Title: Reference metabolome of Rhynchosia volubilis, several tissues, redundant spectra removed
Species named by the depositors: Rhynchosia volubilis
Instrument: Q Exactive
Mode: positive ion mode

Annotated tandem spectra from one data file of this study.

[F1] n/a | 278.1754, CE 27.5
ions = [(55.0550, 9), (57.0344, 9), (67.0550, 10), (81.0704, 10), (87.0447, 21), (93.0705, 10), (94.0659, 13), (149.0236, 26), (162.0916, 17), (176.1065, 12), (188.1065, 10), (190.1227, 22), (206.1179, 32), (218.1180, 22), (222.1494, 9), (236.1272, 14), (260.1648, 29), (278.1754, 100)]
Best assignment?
Ion formula C16H24NO3+; adduct and structure open.
Annotated peaks: 278.1754 = precursor; 260.1648 = C16H22NO2+ (loss of H2O); 222.1494 = C13H20NO2+ (loss of C3H4O); 218.1180 = C13H16NO2+ (loss of C3H8O); 206.1179 = C12H16NO2+ (loss of C4H8O); 190.1227 = C12H16NO+ (loss of C4H8O2); 188.1065 = C12H14NO+ (loss of C4H10O2); 176.1065 = C11H14NO+; 162.0916 = C10H12NO+; 149.0236 = C8H5O3+; 94.0659 = C6H8N+; 93.0705 = C7H9+; 87.0447 = C4H7O2+; 81.0704 = C6H9+; 67.0550 = C5H7+; 57.0344 = C3H5O+; 55.0550 = C4H7+

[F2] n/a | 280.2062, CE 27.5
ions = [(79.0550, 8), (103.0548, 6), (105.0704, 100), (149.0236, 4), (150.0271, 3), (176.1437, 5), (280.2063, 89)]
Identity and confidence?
Ion formula C20H26N+; adduct and structure open.
Annotated peaks: 280.2063 = precursor; 176.1437 = C12H18N+; 105.0704 = C8H9+; 103.0548 = C8H7+; 79.0550 = C6H7+

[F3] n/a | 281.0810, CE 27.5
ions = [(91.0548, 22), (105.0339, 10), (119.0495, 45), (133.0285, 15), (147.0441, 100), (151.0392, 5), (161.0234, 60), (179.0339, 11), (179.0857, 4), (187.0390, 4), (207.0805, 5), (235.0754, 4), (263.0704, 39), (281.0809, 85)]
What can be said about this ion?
Ion formula C17H13O4+; adduct and structure open. Class: Linear 1,3-diarylpropanoids.
Annotated peaks: 281.0809 = precursor; 263.0704 = C17H11O3+ (loss of H2O); 235.0754 = C16H11O2+ (loss of CH2O2); 207.0805 = C15H11O+ (loss of C2H2O3); 187.0390 = C11H7O3+ (loss of C6H6O); 179.0339 = C9H7O4+; 161.0234 = C9H5O3+; 151.0392 = C8H7O3+; 147.0441 = C9H7O2+; 133.0285 = C8H5O2+; 119.0495 = C8H7O+; 105.0339 = C7H5O+; 91.0548 = C7H7+

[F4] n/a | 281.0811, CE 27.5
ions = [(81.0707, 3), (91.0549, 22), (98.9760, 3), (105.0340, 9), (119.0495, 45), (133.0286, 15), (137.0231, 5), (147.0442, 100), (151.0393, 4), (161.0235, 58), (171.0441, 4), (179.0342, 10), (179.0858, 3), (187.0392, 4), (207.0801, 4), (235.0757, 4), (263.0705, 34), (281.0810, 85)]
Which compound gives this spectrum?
Ion formula C17H13O4+; adduct and structure open.
Annotated peaks: 281.0810 = precursor; 263.0705 = C17H11O3+ (loss of H2O); 207.0801 = C15H11O+ (loss of C2H2O3); 179.0342 = C9H7O4+; 161.0235 = C9H5O3+; 151.0393 = C8H7O3+; 147.0442 = C9H7O2+; 137.0231 = C7H5O3+; 133.0286 = C8H5O2+; 119.0495 = C8H7O+; 105.0340 = C7H5O+; 91.0549 = C7H7+

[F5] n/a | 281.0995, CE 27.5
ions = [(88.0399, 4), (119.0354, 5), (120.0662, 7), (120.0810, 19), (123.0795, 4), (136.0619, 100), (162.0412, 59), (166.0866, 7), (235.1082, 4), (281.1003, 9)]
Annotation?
Ion C10H13N6O4+, likely [M+H]+ of C10H12N6O4; structure open.
Annotated peaks: 281.1003 = precursor; 162.0412 = C6H4N5O+; 136.0619 = C5H6N5+; 120.0662 = C4H10NO3+; 119.0354 = C5H3N4+
Chance of each structure for C10H12N6O4 [M+H]+: 3-hydroxy-2-(7H-purin-6-ylcarbamoylamino)butanoic acid, CC(O)C(NC(=O)Nc1ncnc2nc[nH]c12)C(=O)O: 0.47; none of these: 0.53

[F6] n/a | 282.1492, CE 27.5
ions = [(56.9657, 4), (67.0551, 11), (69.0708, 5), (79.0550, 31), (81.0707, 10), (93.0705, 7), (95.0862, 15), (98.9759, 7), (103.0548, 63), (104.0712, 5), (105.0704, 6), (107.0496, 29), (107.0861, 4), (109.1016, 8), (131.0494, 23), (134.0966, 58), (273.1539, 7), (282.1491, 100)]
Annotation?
Ion formula C18H20NO2+; adduct and structure open.
Annotated peaks: 282.1491 = precursor; 134.0966 = C9H12N+; 131.0494 = C9H7O+; 109.1016 = C8H13+; 107.0861 = C8H11+; 107.0496 = C7H7O+; 105.0704 = C8H9+; 104.0712 = C4H10NO2+; 103.0548 = C8H7+; 95.0862 = C7H11+; 93.0705 = C7H9+; 81.0707 = C6H9+; 79.0550 = C6H7+; 69.0708 = C5H9+; 67.0551 = C5H7+

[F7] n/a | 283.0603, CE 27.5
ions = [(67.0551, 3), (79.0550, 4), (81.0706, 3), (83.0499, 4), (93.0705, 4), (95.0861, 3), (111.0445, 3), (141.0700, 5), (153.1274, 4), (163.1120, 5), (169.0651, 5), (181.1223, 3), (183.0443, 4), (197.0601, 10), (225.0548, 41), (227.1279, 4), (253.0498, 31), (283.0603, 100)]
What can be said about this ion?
Ion C16H11O5+, likely [M+H]+ of C16H10O5; structure open.
Annotated peaks: 283.0603 = precursor; 253.0498 = C15H9O4+ (loss of CH2O); 225.0548 = C14H9O3+ (loss of C2H2O2); 197.0601 = C13H9O2+ (loss of C3H2O3); 183.0443 = C12H7O2+; 169.0651 = C12H9O+
Chance of each structure for C16H10O5 [M+H]+: Pseudobaptigenin, O=c1c(-c2ccc3c(c2)OCO3)coc2cc(O)ccc12: 0.21; Dehydromaackiain, Oc1ccc2c(c1)OCc1c-2oc2cc3c(cc12)OCO3: 0.06; none of these: 0.73

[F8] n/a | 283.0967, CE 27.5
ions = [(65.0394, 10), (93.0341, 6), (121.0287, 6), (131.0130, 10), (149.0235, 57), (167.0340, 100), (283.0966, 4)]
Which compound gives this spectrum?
Ion formula C17H15O4+; adduct and structure open.
Annotated peaks: 283.0966 = precursor; 167.0340 = C8H7O4+; 149.0235 = C8H5O3+; 121.0287 = C7H5O2+; 93.0341 = C6H5O+; 65.0394 = C5H5+

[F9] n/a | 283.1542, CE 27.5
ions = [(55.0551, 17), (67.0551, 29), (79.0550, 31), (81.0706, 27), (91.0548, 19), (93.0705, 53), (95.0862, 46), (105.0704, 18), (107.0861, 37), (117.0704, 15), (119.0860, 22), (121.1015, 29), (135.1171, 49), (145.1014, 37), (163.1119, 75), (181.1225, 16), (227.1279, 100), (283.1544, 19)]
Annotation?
Ion C15H23O5+, likely [M+H]+ of C15H22O5; structure open.
Annotated peaks: 283.1544 = precursor; 227.1279 = C12H19O4+ (loss of C3H4O); 181.1225 = C11H17O2+; 163.1119 = C11H15O+; 145.1014 = C11H13+; 135.1171 = C10H15+; 121.1015 = C9H13+; 119.0860 = C9H11+; 117.0704 = C9H9+; 107.0861 = C8H11+; 105.0704 = C8H9+; 95.0862 = C7H11+; 93.0705 = C7H9+; 91.0548 = C7H7+; 81.0706 = C6H9+; 79.0550 = C6H7+; 67.0551 = C5H7+; 55.0551 = C4H7+

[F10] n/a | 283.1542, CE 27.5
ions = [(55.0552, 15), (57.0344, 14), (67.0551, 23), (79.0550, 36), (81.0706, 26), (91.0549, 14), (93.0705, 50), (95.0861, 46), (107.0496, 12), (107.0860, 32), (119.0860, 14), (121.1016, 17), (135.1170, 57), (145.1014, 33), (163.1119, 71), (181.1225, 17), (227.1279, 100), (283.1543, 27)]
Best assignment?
Ion C15H23O5+, likely [M+H]+ of C15H22O5; structure open.
Annotated peaks: 283.1543 = precursor; 227.1279 = C12H19O4+ (loss of C3H4O); 181.1225 = C11H17O2+; 163.1119 = C11H15O+; 145.1014 = C11H13+; 135.1170 = C10H15+; 121.1016 = C9H13+; 119.0860 = C9H11+; 107.0860 = C8H11+; 107.0496 = C7H7O+; 95.0861 = C7H11+; 93.0705 = C7H9+; 91.0549 = C7H7+; 81.0706 = C6H9+; 79.0550 = C6H7+; 67.0551 = C5H7+; 57.0344 = C3H5O+; 55.0552 = C4H7+

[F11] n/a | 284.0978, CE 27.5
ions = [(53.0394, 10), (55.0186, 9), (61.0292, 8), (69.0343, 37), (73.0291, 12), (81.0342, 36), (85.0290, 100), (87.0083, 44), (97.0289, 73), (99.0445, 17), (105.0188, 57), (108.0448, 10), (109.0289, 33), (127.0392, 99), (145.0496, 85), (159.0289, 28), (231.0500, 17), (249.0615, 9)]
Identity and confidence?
Ion C9H18NO9+, likely [M+NH4]+ of C9H14O9; structure open.
Annotated peaks: 249.0615 = C9H13O8+ (loss of H2O + NH3); 231.0500 = C9H11O7+ (loss of 2 H2O + NH3); 159.0289 = C6H7O5+; 145.0496 = C6H9O4+; 127.0392 = C6H7O3+; 109.0289 = C6H5O2+; 105.0188 = C3H5O4+; 99.0445 = C5H7O2+; 97.0289 = C5H5O2+; 87.0083 = C3H3O3+; 85.0290 = C4H5O2+; 81.0342 = C5H5O+; 73.0291 = C3H5O2+; 69.0343 = C4H5O+; 61.0292 = C2H5O2+; 55.0186 = C3H3O+; 53.0394 = C4H5+
Chance of each structure for C9H14O9 [M+NH4]+: O=C(O)CC(=O)OCC1OC(O)C(O)C(O)C1O: 0.38; none of these: 0.62

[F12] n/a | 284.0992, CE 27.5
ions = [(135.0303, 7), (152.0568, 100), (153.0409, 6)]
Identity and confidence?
Ion C10H14N5O5+, likely [M+H]+ of C10H13N5O5; structure open. Class: Purine nucleosides.
Annotated peaks: 153.0409 = C5H5N4O2+; 152.0568 = C5H6N5O+; 135.0303 = C5H3N4O+
Chance of each structure for C10H13N5O5 [M+H]+: Guanosine, Nc1nc2c(ncn2C2OC(CO)C(O)C2O)c(=O)[nH]1: 0.43; none of these: 0.57

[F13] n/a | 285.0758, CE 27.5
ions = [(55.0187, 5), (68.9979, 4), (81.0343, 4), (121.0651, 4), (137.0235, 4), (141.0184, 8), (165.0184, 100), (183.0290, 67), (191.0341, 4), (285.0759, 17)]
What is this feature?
Ion C16H13O5+, likely [M+H]+ of C16H12O5; structure open.
Annotated peaks: 285.0759 = precursor; 191.0341 = C10H7O4+ (loss of C6H6O); 183.0290 = C8H7O5+; 165.0184 = C8H5O4+; 141.0184 = C6H5O4+; 137.0235 = C7H5O3+; 121.0651 = C8H9O+; 55.0187 = C3H3O+

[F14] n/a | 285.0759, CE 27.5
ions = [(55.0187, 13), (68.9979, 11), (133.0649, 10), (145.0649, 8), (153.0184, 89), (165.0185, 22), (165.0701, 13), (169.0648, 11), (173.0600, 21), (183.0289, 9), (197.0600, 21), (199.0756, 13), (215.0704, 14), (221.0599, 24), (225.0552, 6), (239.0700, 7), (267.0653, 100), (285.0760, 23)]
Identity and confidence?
Ion C16H13O5+, likely [M+H]+ of C16H12O5; structure open.
Annotated peaks: 285.0760 = precursor; 267.0653 = C16H11O4+ (loss of H2O); 239.0700 = C15H11O3+ (loss of CH2O2); 225.0552 = C14H9O3+ (loss of C2H4O2); 221.0599 = C15H9O2+ (loss of CH2O2 + H2O); 215.0704 = C13H11O3+ (loss of C3H2O2); 199.0756 = C13H11O2+ (loss of C3H2O3); 197.0600 = C13H9O2+ (loss of C3H4O3); 183.0289 = C8H7O5+; 173.0600 = C11H9O2+; 169.0648 = C12H9O+; 165.0701 = C13H9+; 165.0185 = C8H5O4+; 153.0184 = C7H5O4+; 145.0649 = C10H9O+; 133.0649 = C9H9O+; 68.9979 = C3HO2+; 55.0187 = C3H3O+

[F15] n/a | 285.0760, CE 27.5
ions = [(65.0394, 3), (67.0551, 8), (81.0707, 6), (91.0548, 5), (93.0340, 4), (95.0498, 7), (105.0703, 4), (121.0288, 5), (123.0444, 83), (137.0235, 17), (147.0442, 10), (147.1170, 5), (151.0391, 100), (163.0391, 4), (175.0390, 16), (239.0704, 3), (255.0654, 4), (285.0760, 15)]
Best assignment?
Formula C16H12O5, ion [M+H]+. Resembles inermin (Oc1ccc2c(c1)OCC1c3cc4c(cc3OC21)OCO4) but not peak for peak; possibly an isomer.
Annotated peaks: 285.0760 = precursor; 255.0654 = C15H11O4+ (loss of CH2O); 175.0390 = C10H7O3+; 163.0391 = C9H7O3+; 151.0391 = C8H7O3+; 147.0442 = C9H7O2+; 123.0444 = C7H7O2+; 121.0288 = C7H5O2+; 95.0498 = C6H7O+; 93.0340 = C6H5O+; 67.0551 = C5H7+

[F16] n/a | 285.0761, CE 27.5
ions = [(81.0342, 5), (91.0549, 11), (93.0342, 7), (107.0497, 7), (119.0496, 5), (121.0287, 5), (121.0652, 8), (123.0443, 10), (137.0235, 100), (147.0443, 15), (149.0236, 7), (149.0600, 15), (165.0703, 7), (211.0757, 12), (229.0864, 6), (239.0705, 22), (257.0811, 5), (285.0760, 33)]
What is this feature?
Level 3: related to the [M+H]+ ion of 7,3',4'-Trihydroxyflavone, O=c1cc(-c2ccc(O)c(O)c2)oc2cc(O)ccc12, with +CH2 (+14.0157 Da). So [M+H]+ of C16H12O5. The formula is firmer than the structure.
Annotated peaks: 285.0760 = precursor; 257.0811 = C15H13O4+ (loss of CO); 239.0705 = C15H11O3+ (loss of CH2O2); 229.0864 = C14H13O3+ (loss of C2O2); 211.0757 = C14H11O2+ (loss of C2H2O3); 149.0600 = C9H9O2+; 149.0236 = C8H5O3+; 147.0443 = C9H7O2+; 137.0235 = C7H5O3+; 123.0443 = C7H7O2+; 121.0652 = C8H9O+; 121.0287 = C7H5O2+; 119.0496 = C8H7O+; 107.0497 = C7H7O+; 93.0342 = C6H5O+; 81.0342 = C5H5O+

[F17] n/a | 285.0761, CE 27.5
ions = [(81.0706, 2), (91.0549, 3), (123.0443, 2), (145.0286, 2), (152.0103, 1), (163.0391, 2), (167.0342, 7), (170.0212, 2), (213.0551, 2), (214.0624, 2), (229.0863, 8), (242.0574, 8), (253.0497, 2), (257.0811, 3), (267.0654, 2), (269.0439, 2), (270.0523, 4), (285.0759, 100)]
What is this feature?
Level 3: C16H12O5 | [M+H]+ | Prunetin or isomer | c1oc2cc(OC)cc(O)c2c(=O)c1-c1ccc(O)cc1.
Annotated peaks: 285.0759 = precursor; 270.0523 = C15H10O5+•; 267.0654 = C16H11O4+ (loss of H2O); 257.0811 = C15H13O4+ (loss of CO); 242.0574 = C14H10O4+•; 229.0863 = C14H13O3+ (loss of C2O2); 214.0624 = C13H10O3+•; 213.0551 = C13H9O3+ (loss of C3H4O2); 167.0342 = C8H7O4+; 163.0391 = C9H7O3+; 145.0286 = C9H5O2+; 123.0443 = C7H7O2+; 91.0549 = C7H7+

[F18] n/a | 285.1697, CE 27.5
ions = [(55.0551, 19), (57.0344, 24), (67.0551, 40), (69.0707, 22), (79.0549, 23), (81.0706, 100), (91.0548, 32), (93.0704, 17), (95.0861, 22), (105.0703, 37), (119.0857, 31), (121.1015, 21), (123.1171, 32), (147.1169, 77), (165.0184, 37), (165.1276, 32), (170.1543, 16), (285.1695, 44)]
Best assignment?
Ion formula C15H25O5+; adduct and structure open.
Annotated peaks: 285.1695 = precursor; 165.1276 = C11H17O+; 147.1169 = C11H15+; 123.1171 = C9H15+; 121.1015 = C9H13+; 119.0857 = C9H11+; 105.0703 = C8H9+; 95.0861 = C7H11+; 93.0704 = C7H9+; 91.0548 = C7H7+; 81.0706 = C6H9+; 79.0549 = C6H7+; 69.0707 = C5H9+; 67.0551 = C5H7+; 57.0344 = C3H5O+; 55.0551 = C4H7+

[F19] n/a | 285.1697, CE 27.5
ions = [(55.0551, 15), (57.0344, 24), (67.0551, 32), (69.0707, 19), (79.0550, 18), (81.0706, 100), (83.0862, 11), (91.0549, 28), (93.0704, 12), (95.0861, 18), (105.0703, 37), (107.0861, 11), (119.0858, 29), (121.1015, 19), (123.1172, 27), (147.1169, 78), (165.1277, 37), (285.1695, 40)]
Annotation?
Ion formula C15H25O5+; adduct and structure open.
Annotated peaks: 285.1695 = precursor; 165.1277 = C11H17O+; 147.1169 = C11H15+; 123.1172 = C9H15+; 121.1015 = C9H13+; 119.0858 = C9H11+; 107.0861 = C8H11+; 105.0703 = C8H9+; 95.0861 = C7H11+; 93.0704 = C7H9+; 91.0549 = C7H7+; 83.0862 = C6H11+; 81.0706 = C6H9+; 79.0550 = C6H7+; 69.0707 = C5H9+; 67.0551 = C5H7+; 57.0344 = C3H5O+; 55.0551 = C4H7+

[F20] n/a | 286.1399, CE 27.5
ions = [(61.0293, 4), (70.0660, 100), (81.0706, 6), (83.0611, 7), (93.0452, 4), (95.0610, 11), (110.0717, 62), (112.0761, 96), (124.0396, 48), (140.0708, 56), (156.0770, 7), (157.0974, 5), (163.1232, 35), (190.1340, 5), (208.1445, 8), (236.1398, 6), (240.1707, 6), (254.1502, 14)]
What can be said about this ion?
Ion C12H20N3O5+, likely [M+H]+ of C12H19N3O5; structure open.
Annotated peaks: 208.1445 = C11H18N3O+ (loss of CH2O4); 190.1340 = C11H16N3+ (loss of CH4O5); 163.1232 = C10H15N2+; 157.0974 = C7H13N2O2+; 156.0770 = C6H10N3O2+; 140.0708 = C7H10NO2+; 124.0396 = C6H6NO2+; 112.0761 = C6H10NO+; 110.0717 = C5H8N3+; 95.0610 = C5H7N2+; 83.0611 = C4H7N2+; 81.0706 = C6H9+; 70.0660 = C4H8N+

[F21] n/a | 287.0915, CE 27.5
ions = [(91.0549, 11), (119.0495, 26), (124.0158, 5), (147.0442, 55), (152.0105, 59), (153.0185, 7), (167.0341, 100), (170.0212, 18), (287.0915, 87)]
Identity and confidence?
Ion C16H15O5+, likely [M+H]+ of C16H14O5; structure open.
Annotated peaks: 287.0915 = precursor; 170.0212 = C7H6O5+•; 167.0341 = C8H7O4+; 153.0185 = C7H5O4+; 152.0105 = C7H4O4+•; 147.0442 = C9H7O2+; 119.0495 = C8H7O+; 91.0549 = C7H7+

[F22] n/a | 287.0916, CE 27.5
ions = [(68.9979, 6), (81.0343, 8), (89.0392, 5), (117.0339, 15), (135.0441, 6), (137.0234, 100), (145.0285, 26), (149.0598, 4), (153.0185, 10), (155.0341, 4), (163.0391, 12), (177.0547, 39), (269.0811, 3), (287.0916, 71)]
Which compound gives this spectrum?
Homobutein, C16H14O5, [M+H]+, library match (level 2). SMILES COc1cc(C=CC(=O)c2ccc(O)cc2O)ccc1O Isomers are not excluded.
Annotated peaks: 287.0916 = precursor; 269.0811 = C16H13O4+ (loss of H2O); 177.0547 = C10H9O3+ feruloyl acylium; 163.0391 = C9H7O3+ caffeoyl acylium; 155.0341 = C7H7O4+; 153.0185 = C7H5O4+; 149.0598 = C9H9O2+; 145.0285 = C9H5O2+; 137.0234 = C7H5O3+; 135.0441 = C8H7O2+; 117.0339 = C8H5O+; 89.0392 = C7H5+; 81.0343 = C5H5O+; 68.9979 = C3HO2+

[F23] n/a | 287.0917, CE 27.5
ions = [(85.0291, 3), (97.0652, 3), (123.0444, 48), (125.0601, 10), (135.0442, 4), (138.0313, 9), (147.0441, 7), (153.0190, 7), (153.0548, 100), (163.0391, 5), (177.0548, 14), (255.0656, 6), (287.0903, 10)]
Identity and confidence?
Ion C16H15O5+, likely [M+H]+ of C16H14O5; structure open. Class: Isoflavonoids.
Annotated peaks: 287.0903 = precursor; 255.0656 = C15H11O4+ (loss of CH4O); 177.0548 = C10H9O3+; 163.0391 = C9H7O3+; 153.0548 = C8H9O3+; 153.0190 = C7H5O4+; 147.0441 = C9H7O2+; 135.0442 = C8H7O2+; 125.0601 = C7H9O2+; 123.0444 = C7H7O2+

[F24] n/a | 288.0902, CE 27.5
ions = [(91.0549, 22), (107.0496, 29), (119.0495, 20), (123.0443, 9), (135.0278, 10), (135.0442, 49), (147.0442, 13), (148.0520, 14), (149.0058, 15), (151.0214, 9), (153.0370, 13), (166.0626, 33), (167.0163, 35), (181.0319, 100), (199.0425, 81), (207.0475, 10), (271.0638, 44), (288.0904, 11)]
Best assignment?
Ion formula C12H18NO5S+; adduct and structure open.
Annotated peaks: 288.0904 = precursor; 271.0638 = C12H15O5S+ (loss of NH3); 207.0475 = C11H11O2S+ (loss of CH7NO3); 199.0425 = C9H11O3S+ (loss of C3H7NO2); 181.0319 = C9H9O2S+; 167.0163 = C8H7O2S+; 166.0626 = C9H10O3+•; 153.0370 = C8H9OS+; 151.0214 = C8H7OS+; 149.0058 = C8H5OS+; 148.0520 = C9H8O2+•; 147.0442 = C9H7O2+; 135.0442 = C8H7O2+; 123.0443 = C7H7O2+; 119.0495 = C8H7O+; 107.0496 = C7H7O+; 91.0549 = C7H7+

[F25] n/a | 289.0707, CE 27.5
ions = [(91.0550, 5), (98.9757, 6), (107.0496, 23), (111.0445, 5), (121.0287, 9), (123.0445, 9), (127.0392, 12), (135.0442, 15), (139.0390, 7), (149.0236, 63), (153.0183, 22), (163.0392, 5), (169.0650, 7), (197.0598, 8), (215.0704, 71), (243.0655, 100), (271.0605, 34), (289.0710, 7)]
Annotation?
Level 3: C15H12O6 | [M+H]+ | Dihydrokaempferol or isomer | O=C1c2c(O)cc(O)cc2OC(c2ccc(O)cc2)C1O Ambiguous: Maesopsin (O=C1c2c(O)cc(O)cc2OC1(O)Cc1ccc(O)cc1) fits too.
Annotated peaks: 289.0710 = precursor; 271.0605 = C15H11O5+ (loss of H2O); 243.0655 = C14H11O4+ (loss of CH2O2); 215.0704 = C13H11O3+ (loss of C2H2O3); 197.0598 = C13H9O2+ (loss of C2H4O4); 169.0650 = C12H9O+; 163.0392 = C9H7O3+; 153.0183 = C7H5O4+; 149.0236 = C8H5O3+; 139.0390 = C7H7O3+; 135.0442 = C8H7O2+; 127.0392 = C6H7O3+; 123.0445 = C7H7O2+; 121.0287 = C7H5O2+; 111.0445 = C6H7O2+; 107.0496 = C7H7O+

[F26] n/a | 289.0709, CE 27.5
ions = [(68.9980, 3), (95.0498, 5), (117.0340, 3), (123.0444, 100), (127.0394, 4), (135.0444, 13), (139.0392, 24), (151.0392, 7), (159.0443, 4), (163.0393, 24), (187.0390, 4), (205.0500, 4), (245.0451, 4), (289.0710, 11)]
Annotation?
Level 3: related to the [M+H]+ ion of 3`,4,4`,5,7-Pentahydroxyflavan, Oc1cc(O)c2c(c1)OC(c1ccc(O)c(O)c1)CC2O, with -H2 (-2.0157 Da). That gives C15H12O6 ([M+H]+). The formula is firmer than the structure.
Annotated peaks: 289.0710 = precursor; 205.0500 = C11H9O4+ (loss of C4H4O2); 187.0390 = C11H7O3+; 163.0393 = C9H7O3+; 159.0443 = C10H7O2+; 151.0392 = C8H7O3+; 139.0392 = C7H7O3+; 135.0444 = C8H7O2+; 127.0394 = C6H7O3+; 123.0444 = C7H7O2+; 117.0340 = C8H5O+; 95.0498 = C6H7O+; 68.9980 = C3HO2+

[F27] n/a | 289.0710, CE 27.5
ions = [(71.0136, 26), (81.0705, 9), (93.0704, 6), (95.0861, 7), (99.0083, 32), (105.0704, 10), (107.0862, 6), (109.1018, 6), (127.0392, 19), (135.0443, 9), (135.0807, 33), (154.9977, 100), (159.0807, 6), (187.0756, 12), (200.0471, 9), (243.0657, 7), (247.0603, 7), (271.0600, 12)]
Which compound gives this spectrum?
Ion C15H13O6+, likely [M+H]+ of C15H12O6; structure open.
Annotated peaks: 271.0600 = C15H11O5+ (loss of H2O); 247.0603 = C13H11O5+ (loss of C2H2O); 243.0657 = C14H11O4+ (loss of CH2O2); 187.0756 = C12H11O2+; 159.0807 = C11H11O+; 135.0443 = C8H7O2+; 127.0392 = C6H7O3+; 105.0704 = C8H9+; 99.0083 = C4H3O3+; 93.0704 = C7H9+; 71.0136 = C3H3O2+

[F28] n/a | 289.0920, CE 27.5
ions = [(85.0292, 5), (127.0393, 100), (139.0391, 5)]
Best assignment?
Ion formula C12H17O8+; adduct and structure open.
Annotated peaks: 139.0391 = C7H7O3+; 127.0393 = C6H7O3+; 85.0292 = C4H5O2+

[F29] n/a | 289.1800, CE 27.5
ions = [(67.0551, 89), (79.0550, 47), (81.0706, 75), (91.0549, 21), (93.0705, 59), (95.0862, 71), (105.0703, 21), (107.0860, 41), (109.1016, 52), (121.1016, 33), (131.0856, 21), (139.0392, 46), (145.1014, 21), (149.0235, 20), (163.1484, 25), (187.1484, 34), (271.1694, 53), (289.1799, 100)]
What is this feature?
Ion formula C18H25O3+; adduct and structure open.
Annotated peaks: 289.1799 = precursor; 271.1694 = C18H23O2+ (loss of H2O); 187.1484 = C14H19+; 163.1484 = C12H19+; 149.0235 = C8H5O3+; 145.1014 = C11H13+; 139.0392 = C7H7O3+; 131.0856 = C10H11+; 121.1016 = C9H13+; 109.1016 = C8H13+; 107.0860 = C8H11+; 105.0703 = C8H9+; 95.0862 = C7H11+; 93.0705 = C7H9+; 91.0549 = C7H7+; 81.0706 = C6H9+; 79.0550 = C6H7+; 67.0551 = C5H7+
